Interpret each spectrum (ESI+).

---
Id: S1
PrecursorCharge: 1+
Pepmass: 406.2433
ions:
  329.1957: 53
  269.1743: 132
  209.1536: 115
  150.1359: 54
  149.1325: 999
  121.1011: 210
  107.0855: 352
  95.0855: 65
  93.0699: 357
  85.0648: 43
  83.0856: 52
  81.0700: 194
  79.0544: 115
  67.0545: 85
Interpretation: C19H36NO8+; most likely C19H32O8 as [M+NH4]+. No structure assigned. Class: Carboxylic acids and derivatives. Estimated probability 1.00. Elutes at 5.4 min.
Peaks: 67.0545 = C5H7+; 79.0544 = C6H7+; 81.0700 = C6H9+; 83.0856 = C6H11+; 85.0648 = C5H9O+; 93.0699 = C7H9+; 95.0855 = C7H11+; 107.0855 = C8H11+; 149.1325 = C11H17+; 209.1536 = C13H21O2+; 269.1743 = C15H25O4+; 329.1957 = C17H29O6+

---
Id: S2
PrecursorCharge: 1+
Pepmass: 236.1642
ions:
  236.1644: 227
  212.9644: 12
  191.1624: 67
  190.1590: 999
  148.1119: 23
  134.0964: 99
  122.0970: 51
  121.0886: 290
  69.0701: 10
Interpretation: C14H22NO2+; most likely C14H21NO2 as [M+H]+. No structure assigned. Class: Carboxylic acids and derivatives. Estimated probability 1.00. Elutes at 5.4 min.
Peaks: 122.0970 = C8H12N+; 134.0964 = C9H12N+; 190.1590 = C13H20N+; 236.1644 = C14H22NO2+ (precursor)
Structure candidates for C14H21NO2 [M+H]+, most likely first: 11% 2-(2,6-dimethylanilino)-4-methylpentanoic acid, Cc1cccc(C)c1NC(CC(C)C)C(=O)O; 6% 2-(3,5-dimethylanilino)-4-methylpentanoic acid, Cc1cc(C)cc(NC(CC(C)C)C(=O)O)c1; 83% something else

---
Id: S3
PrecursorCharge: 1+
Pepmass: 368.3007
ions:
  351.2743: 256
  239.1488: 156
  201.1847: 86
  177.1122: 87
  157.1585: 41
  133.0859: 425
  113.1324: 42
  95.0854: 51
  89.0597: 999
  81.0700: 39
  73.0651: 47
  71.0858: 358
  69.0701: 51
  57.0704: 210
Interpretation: C18H42NO6+; most likely C18H38O6 as [M+NH4]+. No structure assigned. Class: Organooxygen compounds. Estimated probability 1.00. Elutes at 5.4 min.
Peaks: 57.0704 = C4H9+; 69.0701 = C5H9+; 71.0858 = C5H11+; 73.0651 = C4H9O+; 89.0597 = C4H9O2+; 95.0854 = C7H11+; 113.1324 = C8H17+; 157.1585 = C10H21O+; 177.1122 = C8H17O4+; 201.1847 = C12H25O2+; 239.1488 = C10H23O6+; 351.2743 = C18H39O6+
Structure candidates for C18H38O6 [M+NH4]+, most likely first: 29% 3,6,9,12,15-Pentaoxatricosan-1-ol, CCCCCCCCOCCOCCOCCOCCOCCO; 11% CCC(C)CCCCOCCOCCOCCOCCOCCO; 60% something else

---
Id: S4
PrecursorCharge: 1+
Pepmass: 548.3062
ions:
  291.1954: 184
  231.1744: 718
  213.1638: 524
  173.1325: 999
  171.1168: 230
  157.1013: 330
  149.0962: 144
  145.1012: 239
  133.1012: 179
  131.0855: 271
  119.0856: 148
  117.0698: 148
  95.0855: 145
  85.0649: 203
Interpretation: C26H46NO11+; most likely C26H42O11 as [M+NH4]+. No structure assigned. Estimated probability 0.95. Elutes at 5.4 min.
Peaks: 85.0649 = C5H9O+; 95.0855 = C7H11+; 117.0698 = C9H9+; 119.0856 = C9H11+; 131.0855 = C10H11+; 145.1012 = C11H13+; 149.0962 = C10H13O+; 157.1013 = C12H13+; 171.1168 = C13H15+; 173.1325 = C13H17+; 213.1638 = C16H21+; 231.1744 = C16H23O+; 291.1954 = C18H27O3+

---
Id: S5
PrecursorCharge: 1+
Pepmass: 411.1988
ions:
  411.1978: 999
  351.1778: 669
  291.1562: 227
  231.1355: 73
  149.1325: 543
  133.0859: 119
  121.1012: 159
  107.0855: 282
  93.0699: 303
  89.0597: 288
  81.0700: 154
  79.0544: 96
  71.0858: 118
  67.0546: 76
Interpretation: C19H32NaO8+; most likely C19H32O8 as [M+Na]+. No structure assigned. Class: Carboxylic acids and derivatives. Estimated probability 0.98. Elutes at 5.4 min.
Peaks: 67.0546 = C5H7+; 71.0858 = C5H11+; 79.0544 = C6H7+; 81.0700 = C6H9+; 89.0597 = C4H9O2+; 93.0699 = C7H9+; 107.0855 = C8H11+; 149.1325 = C11H17+; 231.1355 = C13H20NaO2+; 291.1562 = C15H24NaO4+; 351.1778 = C17H28NaO6+; 411.1978 = C19H32NaO8+ (precursor)

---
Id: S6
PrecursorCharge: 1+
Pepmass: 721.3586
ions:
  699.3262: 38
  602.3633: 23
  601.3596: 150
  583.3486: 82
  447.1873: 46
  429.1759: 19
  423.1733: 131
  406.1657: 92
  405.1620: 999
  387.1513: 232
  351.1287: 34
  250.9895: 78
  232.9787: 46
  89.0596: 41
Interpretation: No confident match or formula. Elutes at 5.4 min.

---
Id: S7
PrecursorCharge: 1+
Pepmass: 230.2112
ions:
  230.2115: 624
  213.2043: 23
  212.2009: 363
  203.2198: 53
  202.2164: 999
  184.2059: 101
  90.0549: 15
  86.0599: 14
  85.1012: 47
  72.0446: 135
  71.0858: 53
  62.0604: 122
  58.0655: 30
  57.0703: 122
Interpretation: The ion is C13H28NO2+. Estimated probability 1.00. Elutes at 5.5 min.
Peaks: 57.0703 = C4H9+; 62.0604 = C2H8NO+; 71.0858 = C5H11+; 72.0446 = C3H6NO+; 85.1012 = C6H13+; 184.2059 = C12H26N+; 202.2164 = C12H28NO+; 212.2009 = C13H26NO+; 230.2115 = C13H28NO2+ (precursor)

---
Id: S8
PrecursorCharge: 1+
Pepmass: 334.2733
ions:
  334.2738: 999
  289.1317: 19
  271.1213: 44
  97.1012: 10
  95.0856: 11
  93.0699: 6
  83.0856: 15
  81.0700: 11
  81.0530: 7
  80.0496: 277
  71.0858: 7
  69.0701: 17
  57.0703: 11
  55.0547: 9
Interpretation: The ion is C21H36NO2+. Estimated probability 0.99. Elutes at 5.5 min.
Peaks: 57.0703 = C4H9+; 69.0701 = C5H9+; 80.0496 = C5H6N+; 81.0700 = C6H9+; 83.0856 = C6H11+; 95.0856 = C7H11+; 334.2738 = C21H36NO2+ (precursor)
Structure candidates for C21H36NO2 [M]+, most likely first: 21% 16-pyridin-1-ium-1-ylhexadecanoic acid, O=C(O)CCCCCCCCCCCCCCC[n+]1ccccc1; 79% something else

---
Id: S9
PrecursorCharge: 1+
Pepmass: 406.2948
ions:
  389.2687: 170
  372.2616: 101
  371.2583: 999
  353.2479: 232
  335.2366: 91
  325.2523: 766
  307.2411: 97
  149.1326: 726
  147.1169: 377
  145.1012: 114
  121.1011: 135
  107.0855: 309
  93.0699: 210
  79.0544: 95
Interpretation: The ion is C24H40NO4+. Class: Steroids and steroid derivatives. Estimated probability 1.00. Elutes at 5.5 min.
Peaks: 79.0544 = C6H7+; 93.0699 = C7H9+; 107.0855 = C8H11+; 145.1012 = C11H13+; 147.1169 = C11H15+; 149.1326 = C11H17+; 307.2411 = C23H31+; 325.2523 = C23H33O+; 335.2366 = C24H31O+; 353.2479 = C24H33O2+; 371.2583 = C24H35O3+; 389.2687 = C24H37O4+

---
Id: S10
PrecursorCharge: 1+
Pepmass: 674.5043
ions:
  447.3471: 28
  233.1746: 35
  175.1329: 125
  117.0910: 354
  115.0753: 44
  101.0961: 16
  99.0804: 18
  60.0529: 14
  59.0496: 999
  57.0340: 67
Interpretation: [M+NH4]+ of C33H68O12: PPG (11), CC(O)COC(C)COC(C)COC(C)COC(C)COC(C)COC(C)COC(C)COC(C)COC(C)COC(C)CO. Class: Organooxygen compounds. Estimated probability 0.94. Elutes at 5.5 min.
Peaks: 57.0340 = C3H5O+; 59.0496 = C3H7O+; 115.0753 = C6H11O2+; 117.0910 = C6H13O2+; 175.1329 = C9H19O3+
Structure candidates for C33H68O12 [M+NH4]+, most likely first: 94% PPG (11), CC(O)COC(C)COC(C)COC(C)COC(C)COC(C)COC(C)COC(C)COC(C)COC(C)COC(C)CO; 6% something else

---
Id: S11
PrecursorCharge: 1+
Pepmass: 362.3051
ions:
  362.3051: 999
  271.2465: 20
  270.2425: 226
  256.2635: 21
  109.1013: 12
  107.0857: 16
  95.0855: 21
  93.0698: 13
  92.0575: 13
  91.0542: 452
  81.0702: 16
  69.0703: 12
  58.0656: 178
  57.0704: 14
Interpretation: The ion is C23H40NO2+. Class: Benzene and substituted derivatives. Estimated probability 1.00. Elutes at 5.5 min.
Peaks: 58.0656 = C3H8N+; 91.0542 = C7H7+; 95.0855 = C7H11+; 256.2635 = C16H34NO+; 270.2425 = C16H32NO2+; 362.3051 = C23H40NO2+ (precursor)

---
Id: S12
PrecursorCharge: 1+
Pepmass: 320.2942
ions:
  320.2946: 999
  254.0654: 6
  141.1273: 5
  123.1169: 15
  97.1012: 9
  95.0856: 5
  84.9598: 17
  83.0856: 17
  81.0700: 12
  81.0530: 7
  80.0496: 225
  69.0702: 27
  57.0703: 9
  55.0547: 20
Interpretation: C21H38NO+; most likely C21H38NO as [M]+. No structure assigned. Class: Pyridines and derivatives. Estimated probability 0.84. Elutes at 5.5 min.
Peaks: 55.0547 = C4H7+; 69.0702 = C5H9+; 80.0496 = C5H6N+; 81.0700 = C6H9+; 83.0856 = C6H11+; 97.1012 = C7H13+; 123.1169 = C9H15+; 320.2946 = C21H38NO+ (precursor)
Structure candidates for C21H38NO [M]+, most likely first: 16% 16-pyridin-1-ium-1-ylhexadecan-1-ol, OCCCCCCCCCCCCCCCC[n+]1ccccc1; 84% something else

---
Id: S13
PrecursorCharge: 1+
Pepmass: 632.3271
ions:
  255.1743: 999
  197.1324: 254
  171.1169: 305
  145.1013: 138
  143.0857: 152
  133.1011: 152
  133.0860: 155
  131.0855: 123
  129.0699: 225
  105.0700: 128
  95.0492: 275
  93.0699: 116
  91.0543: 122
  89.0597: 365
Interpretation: C30H50NO13+; most likely C30H46O13 as [M+NH4]+. No structure assigned. Estimated probability 0.96. Elutes at 5.5 min.
Peaks: 89.0597 = C4H9O2+; 91.0543 = C7H7+; 93.0699 = C7H9+; 95.0492 = C6H7O+; 105.0700 = C8H9+; 129.0699 = C10H9+; 131.0855 = C10H11+; 143.0857 = C11H11+; 145.1013 = C11H13+; 171.1169 = C13H15+; 197.1324 = C15H17+; 255.1743 = C18H23O+

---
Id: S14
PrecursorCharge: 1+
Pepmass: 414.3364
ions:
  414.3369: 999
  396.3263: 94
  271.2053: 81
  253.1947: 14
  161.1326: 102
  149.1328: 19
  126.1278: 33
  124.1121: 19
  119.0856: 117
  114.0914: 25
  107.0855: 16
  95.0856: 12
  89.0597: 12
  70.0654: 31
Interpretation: C27H44NO2+; most likely C27H43NO2 as [M+H]+. No structure assigned. Class: Steroids and steroid derivatives. Estimated probability 0.96. Elutes at 5.5 min.
Peaks: 70.0654 = C4H8N+; 95.0856 = C7H11+; 107.0855 = C8H11+; 114.0914 = C6H12NO+; 119.0856 = C9H11+; 124.1121 = C8H14N+; 126.1278 = C8H16N+; 149.1328 = C11H17+; 161.1326 = C12H17+; 253.1947 = C19H25+; 271.2053 = C19H27O+; 396.3263 = C27H42NO+; 414.3369 = C27H44NO2+ (precursor)

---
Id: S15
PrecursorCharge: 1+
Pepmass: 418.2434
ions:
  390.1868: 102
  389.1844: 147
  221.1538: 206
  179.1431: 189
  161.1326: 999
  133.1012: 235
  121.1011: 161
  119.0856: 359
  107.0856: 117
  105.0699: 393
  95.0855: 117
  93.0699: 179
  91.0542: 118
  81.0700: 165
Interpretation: C20H36NO8+; most likely C20H32O8 as [M+NH4]+. No structure assigned. Estimated probability 0.98. Elutes at 5.5 min.
Peaks: 81.0700 = C6H9+; 91.0542 = C7H7+; 93.0699 = C7H9+; 95.0855 = C7H11+; 105.0699 = C8H9+; 107.0856 = C8H11+; 119.0856 = C9H11+; 161.1326 = C12H17+; 179.1431 = C12H19O+; 221.1538 = C14H21O2+

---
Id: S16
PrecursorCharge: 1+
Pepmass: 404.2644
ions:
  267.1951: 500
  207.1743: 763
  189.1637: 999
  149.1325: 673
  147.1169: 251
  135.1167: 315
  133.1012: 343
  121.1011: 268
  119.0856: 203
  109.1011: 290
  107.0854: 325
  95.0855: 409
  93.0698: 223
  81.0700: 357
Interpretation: C20H38NO7+; most likely C20H34O7 as [M+NH4]+. No structure assigned. Estimated probability 0.99. Elutes at 5.6 min.
Peaks: 81.0700 = C6H9+; 93.0698 = C7H9+; 95.0855 = C7H11+; 107.0854 = C8H11+; 109.1011 = C8H13+; 119.0856 = C9H11+; 135.1167 = C10H15+; 147.1169 = C11H15+; 149.1325 = C11H17+; 189.1637 = C14H21+; 207.1743 = C14H23O+; 267.1951 = C16H27O3+

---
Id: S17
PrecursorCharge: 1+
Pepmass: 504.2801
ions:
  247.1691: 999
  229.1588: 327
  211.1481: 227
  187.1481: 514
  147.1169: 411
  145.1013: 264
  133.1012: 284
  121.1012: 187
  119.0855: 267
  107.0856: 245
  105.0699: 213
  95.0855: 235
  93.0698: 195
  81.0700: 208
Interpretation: C24H42NO10+; most likely C24H38O10 as [M+NH4]+. No structure assigned. Estimated probability 0.99. Elutes at 5.6 min.
Peaks: 81.0700 = C6H9+; 93.0698 = C7H9+; 95.0855 = C7H11+; 105.0699 = C8H9+; 107.0856 = C8H11+; 119.0855 = C9H11+; 145.1013 = C11H13+; 147.1169 = C11H15+; 187.1481 = C14H19+; 211.1481 = C16H19+; 229.1588 = C16H21O+; 247.1691 = C16H23O2+

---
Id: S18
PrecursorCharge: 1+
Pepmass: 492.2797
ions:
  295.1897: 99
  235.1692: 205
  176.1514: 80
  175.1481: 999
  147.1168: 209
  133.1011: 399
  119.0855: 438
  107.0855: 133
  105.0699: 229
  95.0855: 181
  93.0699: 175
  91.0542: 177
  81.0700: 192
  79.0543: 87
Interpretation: C23H42NO10+; most likely C23H38O10 as [M+NH4]+. No structure assigned. Class: Carboxylic acids and derivatives. Estimated probability 0.97. Elutes at 5.6 min.
Peaks: 79.0543 = C6H7+; 81.0700 = C6H9+; 91.0542 = C7H7+; 93.0699 = C7H9+; 95.0855 = C7H11+; 105.0699 = C8H9+; 107.0855 = C8H11+; 119.0855 = C9H11+; 147.1168 = C11H15+; 175.1481 = C13H19+; 235.1692 = C15H23O2+; 295.1897 = C17H27O4+

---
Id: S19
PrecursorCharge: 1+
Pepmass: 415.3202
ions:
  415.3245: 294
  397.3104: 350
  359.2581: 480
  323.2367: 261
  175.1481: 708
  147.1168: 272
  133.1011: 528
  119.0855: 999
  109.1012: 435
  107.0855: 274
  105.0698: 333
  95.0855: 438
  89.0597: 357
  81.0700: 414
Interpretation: The ion is C27H43O3+. Estimated probability 0.99. Elutes at 5.6 min.
Peaks: 81.0700 = C6H9+; 95.0855 = C7H11+; 105.0698 = C8H9+; 107.0855 = C8H11+; 109.1012 = C8H13+; 119.0855 = C9H11+; 147.1168 = C11H15+; 175.1481 = C13H19+; 359.2581 = C23H35O3+; 397.3104 = C27H41O2+; 415.3245 = C27H43O3+ (precursor)

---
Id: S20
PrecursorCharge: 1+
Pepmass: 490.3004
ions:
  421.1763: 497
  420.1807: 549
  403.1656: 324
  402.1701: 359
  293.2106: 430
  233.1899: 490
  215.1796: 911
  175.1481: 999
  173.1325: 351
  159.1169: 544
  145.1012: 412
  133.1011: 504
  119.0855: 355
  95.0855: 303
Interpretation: C24H44NO9+; most likely C24H40O9 as [M+NH4]+. No structure assigned. Estimated probability 0.96. Elutes at 5.7 min.
Peaks: 95.0855 = C7H11+; 119.0855 = C9H11+; 145.1012 = C11H13+; 159.1169 = C12H15+; 173.1325 = C13H17+; 175.1481 = C13H19+; 215.1796 = C16H23+; 233.1899 = C16H25O+; 293.2106 = C18H29O3+

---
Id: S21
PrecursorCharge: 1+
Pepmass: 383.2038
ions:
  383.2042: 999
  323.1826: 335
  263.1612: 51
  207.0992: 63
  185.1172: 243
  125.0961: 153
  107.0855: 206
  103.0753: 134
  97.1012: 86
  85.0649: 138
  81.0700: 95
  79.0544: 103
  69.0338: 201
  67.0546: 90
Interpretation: C18H32NaO7+; most likely C18H32O7 as [M+Na]+. No structure assigned. Estimated probability 0.99. Elutes at 5.7 min.
Peaks: 67.0546 = C5H7+; 69.0338 = C4H5O+; 79.0544 = C6H7+; 81.0700 = C6H9+; 85.0649 = C5H9O+; 97.1012 = C7H13+; 103.0753 = C5H11O2+; 107.0855 = C8H11+; 125.0961 = C8H13O+; 185.1172 = C10H17O3+; 207.0992 = C10H16NaO3+; 263.1612 = C14H24NaO3+; 323.1826 = C16H28NaO5+; 383.2042 = C18H32NaO7+ (precursor)

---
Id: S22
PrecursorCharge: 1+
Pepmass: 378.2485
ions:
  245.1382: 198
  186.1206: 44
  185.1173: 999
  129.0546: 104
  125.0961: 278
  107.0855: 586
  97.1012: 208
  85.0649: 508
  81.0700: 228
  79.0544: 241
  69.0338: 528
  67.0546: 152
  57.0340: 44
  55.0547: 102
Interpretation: C18H36NO7+; most likely C18H32O7 as [M+NH4]+. No structure assigned. Estimated probability 0.99. Elutes at 5.7 min.
Peaks: 55.0547 = C4H7+; 57.0340 = C3H5O+; 67.0546 = C5H7+; 69.0338 = C4H5O+; 79.0544 = C6H7+; 81.0700 = C6H9+; 85.0649 = C5H9O+; 97.1012 = C7H13+; 107.0855 = C8H11+; 125.0961 = C8H13O+; 129.0546 = C6H9O3+; 185.1173 = C10H17O3+; 245.1382 = C12H21O5+

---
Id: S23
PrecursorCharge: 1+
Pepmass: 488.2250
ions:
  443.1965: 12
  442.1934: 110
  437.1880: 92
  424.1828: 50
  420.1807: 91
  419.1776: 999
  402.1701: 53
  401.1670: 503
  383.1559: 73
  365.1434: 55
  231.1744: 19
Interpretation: Unassigned. Elutes at 5.7 min.

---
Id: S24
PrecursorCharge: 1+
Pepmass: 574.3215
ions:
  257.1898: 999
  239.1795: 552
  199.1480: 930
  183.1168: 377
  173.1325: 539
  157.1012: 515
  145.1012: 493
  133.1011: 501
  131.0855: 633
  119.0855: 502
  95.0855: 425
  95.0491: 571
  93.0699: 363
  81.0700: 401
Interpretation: C28H48NO11+; most likely C28H44O11 as [M+NH4]+. No structure assigned. Estimated probability 0.91. Elutes at 5.7 min.
Peaks: 81.0700 = C6H9+; 93.0699 = C7H9+; 95.0491 = C6H7O+; 95.0855 = C7H11+; 119.0855 = C9H11+; 131.0855 = C10H11+; 145.1012 = C11H13+; 157.1012 = C12H13+; 173.1325 = C13H17+; 183.1168 = C14H15+; 199.1480 = C15H19+; 239.1795 = C18H23+; 257.1898 = C18H25O+

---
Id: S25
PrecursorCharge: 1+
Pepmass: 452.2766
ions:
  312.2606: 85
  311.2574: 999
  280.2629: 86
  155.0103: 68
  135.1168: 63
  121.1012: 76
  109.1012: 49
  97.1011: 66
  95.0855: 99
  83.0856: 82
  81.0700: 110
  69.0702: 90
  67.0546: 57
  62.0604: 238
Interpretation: Fragments are those of a lysophosphatidylethanolamine. Mass fits LPE 16:1, C21H42NO7P, as [M+H]+. The chain is known only by its carbons and double bonds. Elutes at 5.7 min.
Peaks: 62.0604 = C2H8NO+; 67.0546 = C5H7+; 69.0702 = C5H9+; 81.0700 = C6H9+; 83.0856 = C6H11+; 95.0855 = C7H11+; 97.1011 = C7H13+; 109.1012 = C8H13+; 135.1168 = C10H15+; 155.0103 = C3H8O5P+; 280.2629 = C18H34NO+; 311.2574 = C19H35O3+

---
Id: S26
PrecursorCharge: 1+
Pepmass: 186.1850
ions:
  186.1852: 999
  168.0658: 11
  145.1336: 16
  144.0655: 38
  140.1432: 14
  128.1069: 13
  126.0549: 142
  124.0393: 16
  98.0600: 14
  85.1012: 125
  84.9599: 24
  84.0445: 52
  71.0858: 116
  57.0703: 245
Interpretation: The ion is C11H24NO+. Estimated probability 1.00. Elutes at 5.8 min.
Peaks: 57.0703 = C4H9+; 71.0858 = C5H11+; 85.1012 = C6H13+; 128.1069 = C7H14NO+; 140.1432 = C9H18N+; 186.1852 = C11H24NO+ (precursor)

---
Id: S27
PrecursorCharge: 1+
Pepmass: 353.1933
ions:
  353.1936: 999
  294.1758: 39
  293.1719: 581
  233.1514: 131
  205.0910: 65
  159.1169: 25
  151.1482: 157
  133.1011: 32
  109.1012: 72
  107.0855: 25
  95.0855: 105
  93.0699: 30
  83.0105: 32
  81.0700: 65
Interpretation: C17H30NaO6+; most likely C17H30O6 as [M+Na]+. No structure assigned. Estimated probability 0.99. Elutes at 5.8 min.
Peaks: 81.0700 = C6H9+; 83.0105 = C2H4NaO2+; 93.0699 = C7H9+; 95.0855 = C7H11+; 107.0855 = C8H11+; 109.1012 = C8H13+; 151.1482 = C11H19+; 159.1169 = C12H15+; 233.1514 = C13H22NaO2+; 293.1719 = C15H26NaO4+; 353.1936 = C17H30NaO6+ (precursor)

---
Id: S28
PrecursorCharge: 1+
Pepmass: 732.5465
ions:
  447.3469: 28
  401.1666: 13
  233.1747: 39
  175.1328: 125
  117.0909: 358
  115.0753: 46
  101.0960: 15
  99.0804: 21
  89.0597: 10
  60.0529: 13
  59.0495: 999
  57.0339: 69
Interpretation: [M+NH4]+ of C36H74O13: PPG (12), CC(O)COC(C)COC(C)COC(C)COC(C)COC(C)COC(C)COC(C)COC(C)COC(C)COC(C)COC(C)CO. Class: Organooxygen compounds. Estimated probability 0.95. Elutes at 5.8 min.
Peaks: 57.0339 = C3H5O+; 59.0495 = C3H7O+; 115.0753 = C6H11O2+; 117.0909 = C6H13O2+; 175.1328 = C9H19O3+
Structure candidates for C36H74O13 [M+NH4]+, most likely first: 95% PPG (12), CC(O)COC(C)COC(C)COC(C)COC(C)COC(C)COC(C)COC(C)COC(C)COC(C)COC(C)COC(C)CO; 5% something else

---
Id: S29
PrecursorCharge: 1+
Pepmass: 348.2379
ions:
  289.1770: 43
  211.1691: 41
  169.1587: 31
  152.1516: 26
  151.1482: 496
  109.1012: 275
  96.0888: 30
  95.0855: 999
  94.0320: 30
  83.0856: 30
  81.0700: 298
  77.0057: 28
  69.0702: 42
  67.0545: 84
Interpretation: C17H34NO6+; most likely C17H30O6 as [M+NH4]+. No structure assigned. Estimated probability 1.00. Elutes at 5.8 min.
Peaks: 67.0545 = C5H7+; 69.0702 = C5H9+; 81.0700 = C6H9+; 95.0855 = C7H11+; 109.1012 = C8H13+; 151.1482 = C11H19+; 211.1691 = C13H23O2+
Structure candidates for C17H30O6 [M+NH4]+, most likely first: 11% (3,7-diacetyloxy-2,8-dimethylnonan-5-yl) acetate, CC(=O)OC(CC(OC(C)=O)C(C)C)CC(OC(C)=O)C(C)C; 4% 2,2-bis(acetyloxymethyl)nonyl acetate, CCCCCCCC(COC(C)=O)(COC(C)=O)COC(C)=O; 85% something else

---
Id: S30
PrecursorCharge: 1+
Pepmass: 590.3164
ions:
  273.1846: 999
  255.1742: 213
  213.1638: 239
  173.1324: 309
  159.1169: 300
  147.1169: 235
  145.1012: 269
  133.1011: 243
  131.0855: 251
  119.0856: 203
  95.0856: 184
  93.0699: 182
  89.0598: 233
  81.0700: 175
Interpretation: C28H48NO12+; most likely C28H44O12 as [M+NH4]+. No structure assigned. Estimated probability 0.97. Elutes at 5.8 min.
Peaks: 81.0700 = C6H9+; 89.0598 = C4H9O2+; 93.0699 = C7H9+; 95.0856 = C7H11+; 119.0856 = C9H11+; 131.0855 = C10H11+; 145.1012 = C11H13+; 147.1169 = C11H15+; 159.1169 = C12H15+; 173.1324 = C13H17+; 213.1638 = C16H21+; 255.1742 = C18H23O+; 273.1846 = C18H25O2+

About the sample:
Organism or sample type: Homo sapiens
Mass spectrometer: Q Exactive
Study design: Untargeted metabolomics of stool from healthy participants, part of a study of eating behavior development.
Clinical group: healthy
Method: C18 RP-UHPLC, Q Exactive, positive mode
Material: stool
Extract: ethanol-water (9:1)
Project: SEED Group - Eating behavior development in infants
